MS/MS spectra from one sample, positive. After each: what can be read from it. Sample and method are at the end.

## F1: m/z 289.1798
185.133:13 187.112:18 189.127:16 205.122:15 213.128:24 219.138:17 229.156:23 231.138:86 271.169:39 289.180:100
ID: Composition C18H25O3+; not identified further. Retention time: 432 s.
Fragment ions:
185.133: C14H17+
187.112: C13H15O+
189.127: C13H17O+
205.122: C13H17O2+
213.128: C15H17O+
219.138: C14H19O2+
231.138: C15H19O2+
289.180: precursor

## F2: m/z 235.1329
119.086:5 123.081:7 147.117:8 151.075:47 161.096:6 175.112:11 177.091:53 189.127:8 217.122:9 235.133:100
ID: C14H19O3+; most likely C14H18O3 as [M+H]+. No structure assigned. Retention time: 432 s.
Fragment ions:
119.086: C9H11+
123.081: C8H11O+
147.117: C11H15+
151.075: C9H11O2+
161.096: C11H13O+
175.112: C12H15O+
177.091: C11H13O2+
189.127: C13H17O+
217.122: C14H17O2+
235.133: precursor

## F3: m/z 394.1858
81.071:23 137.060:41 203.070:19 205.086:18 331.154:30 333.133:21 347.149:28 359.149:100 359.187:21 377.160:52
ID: C20H28NO7+; most likely C20H24O7 as [M+NH4]+. No structure assigned. Retention time: 437 s.
Fragment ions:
81.071: C6H9+
137.060: C8H9O2+
203.070: C12H11O3+
205.086: C12H13O3+
331.154: C19H23O5+
359.149: C20H23O6+
377.160: C20H25O7+

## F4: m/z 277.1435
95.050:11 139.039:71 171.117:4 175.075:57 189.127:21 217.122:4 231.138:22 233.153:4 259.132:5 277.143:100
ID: Composition C16H21O4+; not identified further. Retention time: 442 s.
Fragment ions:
95.050: C6H7O+
139.039: C7H7O3+
171.117: C13H15+
175.075: C11H11O2+
189.127: C13H17O+
231.138: C15H19O2+
233.153: C15H21O2+
277.143: precursor

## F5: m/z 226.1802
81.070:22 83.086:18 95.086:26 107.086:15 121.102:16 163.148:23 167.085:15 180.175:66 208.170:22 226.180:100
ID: Composition C13H24NO2+; not identified further. Retention time: 444 s.
Fragment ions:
81.070: C6H9+
83.086: C6H11+
95.086: C7H11+
107.086: C8H11+
121.102: C9H13+
163.148: C12H19+
180.175: C12H22N+
208.170: C13H22NO+
226.180: precursor
Structure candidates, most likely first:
13-amino-13-oxotridecanoic acid, NC(=O)CCCCCCCCCCCC(=O)O as [M+H-H2O]+ (in silico) (0.09)
azacyclotetradecane-2,14-dione, O=C1CCCCCCCCCCCC(=O)N1 as [M+H]+ (0.03)
12-(methylamino)-12-oxododecanoic acid, CNC(=O)CCCCCCCCCCC(=O)O as [M+H-H2O]+ (0.03)
other (0.85)

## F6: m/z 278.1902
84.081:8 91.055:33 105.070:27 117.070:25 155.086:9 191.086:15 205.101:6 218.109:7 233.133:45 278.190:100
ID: Composition C20H24N+; not identified further. Retention time: 448 s.
Fragment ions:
84.081: C5H10N+
91.055: C7H7+
105.070: C8H9+
117.070: C9H9+
155.086: C12H11+
191.086: C15H11+
205.101: C16H13+
218.109: C17H14+•
233.133: C18H17+
278.190: precursor

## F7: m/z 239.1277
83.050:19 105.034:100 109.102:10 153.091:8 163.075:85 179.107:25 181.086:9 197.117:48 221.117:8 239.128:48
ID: C13H19O4+; most likely C13H18O4 as [M+H]+. No structure assigned. Likely class: Benzene and substituted derivatives. Retention time: 452 s.
Fragment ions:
83.050: C5H7O+
105.034: C7H5O+
109.102: C8H13+
153.091: C9H13O2+
163.075: C10H11O2+
179.107: C11H15O2+
181.086: C10H13O3+
197.117: C11H17O3+
221.117: C13H17O3+
239.128: precursor

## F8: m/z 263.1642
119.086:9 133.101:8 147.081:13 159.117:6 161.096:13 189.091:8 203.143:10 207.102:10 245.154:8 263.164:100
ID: Composition C16H23O3+; not identified further. Retention time: 456 s.
Fragment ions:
119.086: C9H11+
133.101: C10H13+
147.081: C10H11O+
159.117: C12H15+
161.096: C11H13O+
189.091: C12H13O2+
203.143: C14H19O+
207.102: C12H15O3+
245.154: C16H21O2+
263.164: precursor

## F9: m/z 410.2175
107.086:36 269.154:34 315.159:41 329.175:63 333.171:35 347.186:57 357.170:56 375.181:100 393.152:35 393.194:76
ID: C21H32NO7+; most likely C21H28O7 as [M+NH4]+. No structure assigned. Retention time: 460 s.
Fragment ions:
107.086: C8H11+
269.154: C18H21O2+
315.159: C19H23O4+
329.175: C20H25O4+
333.171: C19H25O5+
347.186: C20H27O5+
357.170: C21H25O5+
375.181: C21H27O6+

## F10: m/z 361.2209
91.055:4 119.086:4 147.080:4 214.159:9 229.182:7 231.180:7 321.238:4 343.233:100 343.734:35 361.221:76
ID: No annotation. Retention time: 461 s.

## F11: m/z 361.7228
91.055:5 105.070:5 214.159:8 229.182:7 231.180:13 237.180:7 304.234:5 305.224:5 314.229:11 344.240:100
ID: Not annotated. Retention time: 462 s.

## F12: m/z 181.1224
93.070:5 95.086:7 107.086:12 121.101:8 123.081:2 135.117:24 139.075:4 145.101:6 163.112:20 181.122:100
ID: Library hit: Dihydroactinidiolide; C11H16O2; [M+H]+; CC1(C)CCCC2(C)OC(=O)C=C12. Class: Benzofurans. Retention time: 467 s.
Fragment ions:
93.070: C7H9+
95.086: C7H11+
107.086: C8H11+
121.101: C9H13+
123.081: C8H11O+
135.117: C10H15+
139.075: C8H11O2+
163.112: C11H15O+
181.122: precursor

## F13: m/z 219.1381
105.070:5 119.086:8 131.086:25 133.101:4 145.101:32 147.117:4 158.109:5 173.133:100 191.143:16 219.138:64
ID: Composition C14H19O2+; not identified further. Retention time: 469 s.
Fragment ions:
105.070: C8H9+
119.086: C9H11+
131.086: C10H11+
133.101: C10H13+
147.117: C11H15+
173.133: C13H17+
191.143: C13H19O+
219.138: precursor

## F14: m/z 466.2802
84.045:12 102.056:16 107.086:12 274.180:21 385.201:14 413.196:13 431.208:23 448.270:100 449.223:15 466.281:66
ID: Composition C25H40NO7+; not identified further. Retention time: 470 s.
Fragment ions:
84.045: C4H6NO+
102.056: C4H8NO2+
107.086: C8H11+
274.180: C17H24NO2+
448.270: C25H38NO6+
466.281: precursor

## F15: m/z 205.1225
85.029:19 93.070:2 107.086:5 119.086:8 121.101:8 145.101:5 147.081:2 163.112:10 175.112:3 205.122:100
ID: Composition C13H17O2+; not identified further. Retention time: 471 s.
Fragment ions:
85.029: C4H5O2+
93.070: C7H9+
107.086: C8H11+
119.086: C9H11+
121.101: C9H13+
147.081: C10H11O+
163.112: C11H15O+
175.112: C12H15O+
205.122: precursor

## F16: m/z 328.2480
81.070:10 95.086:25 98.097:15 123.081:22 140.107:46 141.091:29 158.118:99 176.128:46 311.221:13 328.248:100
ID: Level 3: C18H33NO4 | [M+H]+ | CC(C)CC1NC(=O)CCCCCCCC(C)OC(=O)CC1O or isomer. Retention time: 473 s.
Fragment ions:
123.081: C8H11O+
140.107: C8H14NO+
158.118: C8H16NO2+
176.128: C8H18NO3+
328.248: precursor

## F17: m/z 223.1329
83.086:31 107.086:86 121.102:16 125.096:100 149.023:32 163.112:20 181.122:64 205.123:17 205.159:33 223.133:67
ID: Composition C13H19O3+; not identified further. Retention time: 476 s.
Fragment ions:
83.086: C6H11+
107.086: C8H11+
121.102: C9H13+
125.096: C8H13O+
163.112: C11H15O+
181.122: C11H17O2+
205.123: C13H17O2+
223.133: precursor

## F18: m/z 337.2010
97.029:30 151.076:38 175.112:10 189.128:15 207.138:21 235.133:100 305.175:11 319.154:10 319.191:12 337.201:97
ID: Composition C19H29O5+; not identified further. Retention time: 476 s.
Fragment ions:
97.029: C5H5O2+
151.076: C9H11O2+
175.112: C12H15O+
189.128: C13H17O+
207.138: C13H19O2+
235.133: C14H19O3+
305.175: C18H25O4+
319.191: C19H27O4+
337.201: precursor

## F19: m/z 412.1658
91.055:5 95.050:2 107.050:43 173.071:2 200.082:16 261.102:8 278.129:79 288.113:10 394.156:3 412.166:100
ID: Level 2: Coelenteramide | C25H21N3O3 | [M+H]+ | OC(Cc1ccc(O)cc1)=Nc1ncc(-c2ccc(O)cc2)nc1Cc1ccccc1. Compound class: Benzene and substituted derivatives. Retention time: 477 s.
Fragment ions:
91.055: C7H7+ benzyl/tropylium
107.050: C7H7O+ hydroxybenzyl
200.082: C11H10N3O+
261.102: C17H13N2O+ from *c1ncc(-c2ccc(O)cc2)nc1Cc1ccccc1
278.129: C17H16N3O+
394.156: C25H20N3O2+
412.166: precursor

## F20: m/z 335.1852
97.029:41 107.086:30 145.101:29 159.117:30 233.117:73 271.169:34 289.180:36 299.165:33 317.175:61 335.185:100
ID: Composition C19H27O5+; not identified further. Retention time: 479 s.
Fragment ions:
97.029: C5H5O2+
107.086: C8H11+
159.117: C12H15+
233.117: C14H17O3+
271.169: C18H23O2+
299.165: C19H23O3+
335.185: precursor

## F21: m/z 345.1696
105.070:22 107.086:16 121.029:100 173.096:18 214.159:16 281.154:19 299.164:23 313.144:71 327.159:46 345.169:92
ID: Composition C20H25O5+; not identified further. Retention time: 480 s.
Fragment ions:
105.070: C8H9+
107.086: C8H11+
121.029: C7H5O2+
173.096: C12H13O+
281.154: C19H21O2+
299.164: C19H23O3+
313.144: C19H21O4+
327.159: C20H23O4+
345.169: precursor

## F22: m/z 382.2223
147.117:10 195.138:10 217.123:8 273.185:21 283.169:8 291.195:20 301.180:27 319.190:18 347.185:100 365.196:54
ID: C20H32NO6+; most likely C20H28O6 as [M+NH4]+. No structure assigned. Retention time: 482 s.
Fragment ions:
147.117: C11H15+
195.138: C12H19O2+
217.123: C14H17O2+
347.185: C20H27O5+
365.196: C20H29O6+

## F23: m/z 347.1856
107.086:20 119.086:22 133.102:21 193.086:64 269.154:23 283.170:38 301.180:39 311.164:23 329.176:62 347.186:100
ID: Composition C20H27O5+; not identified further. Retention time: 483 s.
Fragment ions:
107.086: C8H11+
119.086: C9H11+
133.102: C10H13+
193.086: C11H13O3+
269.154: C18H21O2+
283.170: C19H23O2+
301.180: C19H25O3+
329.176: C20H25O4+
347.186: precursor

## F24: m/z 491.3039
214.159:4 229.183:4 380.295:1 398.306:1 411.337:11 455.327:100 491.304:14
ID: No confident match or formula. Retention time: 484 s.

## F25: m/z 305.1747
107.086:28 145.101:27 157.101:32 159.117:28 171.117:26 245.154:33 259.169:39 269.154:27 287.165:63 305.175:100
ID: Composition C18H25O4+; not identified further. Retention time: 487 s.
Fragment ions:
107.086: C8H11+
157.101: C12H13+
159.117: C12H15+
171.117: C13H15+
245.154: C16H21O2+
269.154: C18H21O2+
287.165: C18H23O3+
305.175: precursor

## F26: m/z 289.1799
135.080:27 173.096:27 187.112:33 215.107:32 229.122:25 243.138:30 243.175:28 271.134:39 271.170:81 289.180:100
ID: Composition C18H25O3+; not identified further. Retention time: 499 s.
Fragment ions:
135.080: C9H11O+
173.096: C12H13O+
187.112: C13H15O+
215.107: C14H15O2+
243.138: C16H19O2+
243.175: C17H23O+
271.170: C18H23O2+
289.180: precursor

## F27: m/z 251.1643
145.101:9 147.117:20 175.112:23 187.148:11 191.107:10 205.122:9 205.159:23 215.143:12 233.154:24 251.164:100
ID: C15H23O3+; most likely C15H22O3 as [M+H]+. No structure assigned. Retention time: 500 s.
Fragment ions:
147.117: C11H15+
175.112: C12H15O+
187.148: C14H19+
191.107: C12H15O2+
205.122: C13H17O2+
205.159: C14H21O+
215.143: C15H19O+
233.154: C15H21O2+
251.164: precursor

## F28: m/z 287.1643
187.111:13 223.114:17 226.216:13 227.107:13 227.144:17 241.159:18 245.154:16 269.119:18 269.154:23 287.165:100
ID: Composition C18H23O3+; not identified further. Retention time: 501 s.
Fragment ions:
227.107: C15H15O2+
227.144: C16H19O+
241.159: C17H21O+
245.154: C16H21O2+
269.154: C18H21O2+
287.165: precursor

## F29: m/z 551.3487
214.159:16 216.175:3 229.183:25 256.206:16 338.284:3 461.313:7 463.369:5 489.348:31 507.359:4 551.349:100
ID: Not annotated. Retention time: 504 s.

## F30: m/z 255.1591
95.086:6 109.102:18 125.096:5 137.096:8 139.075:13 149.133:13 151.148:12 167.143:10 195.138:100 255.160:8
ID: Composition C14H23O4+; not identified further. Retention time: 505 s.
Fragment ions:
95.086: C7H11+
109.102: C8H13+
125.096: C8H13O+
137.096: C9H13O+
139.075: C8H11O2+
149.133: C11H17+
151.148: C11H19+
167.143: C11H19O+
195.138: C12H19O2+
255.160: precursor

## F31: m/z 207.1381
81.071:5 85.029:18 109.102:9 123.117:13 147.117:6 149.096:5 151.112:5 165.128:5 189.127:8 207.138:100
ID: Composition C13H19O2+; not identified further. Retention time: 506 s.
Fragment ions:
81.071: C6H9+
85.029: C4H5O2+
109.102: C8H13+
123.117: C9H15+
147.117: C11H15+
149.096: C10H13O+
151.112: C10H15O+
165.128: C11H17O+
189.127: C13H17O+
207.138: precursor

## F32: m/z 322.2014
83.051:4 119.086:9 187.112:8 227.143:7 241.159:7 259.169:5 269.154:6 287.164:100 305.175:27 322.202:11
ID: C18H28NO4+; most likely C18H24O4 as [M+NH4]+. No structure assigned. Retention time: 508 s.
Fragment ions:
119.086: C9H11+
187.112: C13H15O+
227.143: C16H19O+
241.159: C17H21O+
259.169: C17H23O2+
287.164: C18H23O3+
322.202: precursor
Structure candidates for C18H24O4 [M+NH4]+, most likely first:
CC1=CC(=O)C(C)(CCC(=O)O)C2C3CC4CC12CC4(C)O3 (0.14)
CC(C=CC1(O)C(C)=C(C2CC2)C(=O)CC1(C)C)=CC(=O)O (0.13)
C=CCC1=C(C)C(O)(C=CC(C)=CC(=O)O)C(C)(C)CC1=O (0.06)
CC12CCC34CC3(CC(=O)O)C(=O)CCC4C1(C)CCC2=O (0.06)
other (0.61)

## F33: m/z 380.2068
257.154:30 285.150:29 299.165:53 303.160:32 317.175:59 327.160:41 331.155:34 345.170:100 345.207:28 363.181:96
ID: C20H30NO6+; most likely C20H26O6 as [M+NH4]+. No structure assigned. Retention time: 510 s.
Fragment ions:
257.154: C17H21O2+
285.150: C18H21O3+
299.165: C19H23O3+
303.160: C18H23O4+
317.175: C19H25O4+
327.160: C20H23O4+
331.155: C19H23O5+
345.170: C20H25O5+
363.181: C20H27O6+

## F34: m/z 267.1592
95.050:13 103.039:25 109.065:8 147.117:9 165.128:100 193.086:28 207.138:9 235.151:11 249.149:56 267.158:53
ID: Unassigned. Retention time: 510 s.

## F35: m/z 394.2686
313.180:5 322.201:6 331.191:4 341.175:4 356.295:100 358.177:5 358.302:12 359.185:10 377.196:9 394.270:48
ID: No confident match or formula. Retention time: 512 s.

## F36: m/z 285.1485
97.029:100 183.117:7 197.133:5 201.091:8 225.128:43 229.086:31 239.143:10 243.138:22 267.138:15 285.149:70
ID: Composition C18H21O3+; not identified further. Retention time: 513 s.
Fragment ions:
97.029: C5H5O2+
183.117: C14H15+
197.133: C15H17+
201.091: C13H13O2+
225.128: C16H17O+
229.086: C14H13O3+
239.143: C17H19O+
267.138: C18H19O2+
285.149: precursor

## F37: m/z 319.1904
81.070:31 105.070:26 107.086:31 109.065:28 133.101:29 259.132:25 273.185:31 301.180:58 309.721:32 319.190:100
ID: Composition C19H27O4+; not identified further. Retention time: 524 s.
Fragment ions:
81.070: C6H9+
105.070: C8H9+
107.086: C8H11+
109.065: C7H9O+
133.101: C10H13+
273.185: C18H25O2+
301.180: C19H25O3+
319.190: precursor

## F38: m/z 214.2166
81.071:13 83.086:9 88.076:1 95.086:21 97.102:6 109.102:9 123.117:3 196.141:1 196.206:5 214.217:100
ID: C13H28NO+; most likely C13H27NO as [M+H]+. No structure assigned. Retention time: 527 s.
Fragment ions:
81.071: C6H9+
83.086: C6H11+
88.076: C4H10NO+
95.086: C7H11+
97.102: C7H13+
109.102: C8H13+
196.206: C13H26N+
214.217: precursor
Structure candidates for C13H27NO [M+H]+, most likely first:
2-aminotridec-4-en-1-ol, CCCCCCCCC=CCC(N)CO (0.23)
13-aminotridecan-2-one, CC(=O)CCCCCCCCCCCN (0.13)
11-(oxiran-2-yl)undecan-1-amine, NCCCCCCCCCCCC1CO1 (0.08)
other (0.56)

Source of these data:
Source given for the study: environmental samples
Instrument: Q Exactive
Preparation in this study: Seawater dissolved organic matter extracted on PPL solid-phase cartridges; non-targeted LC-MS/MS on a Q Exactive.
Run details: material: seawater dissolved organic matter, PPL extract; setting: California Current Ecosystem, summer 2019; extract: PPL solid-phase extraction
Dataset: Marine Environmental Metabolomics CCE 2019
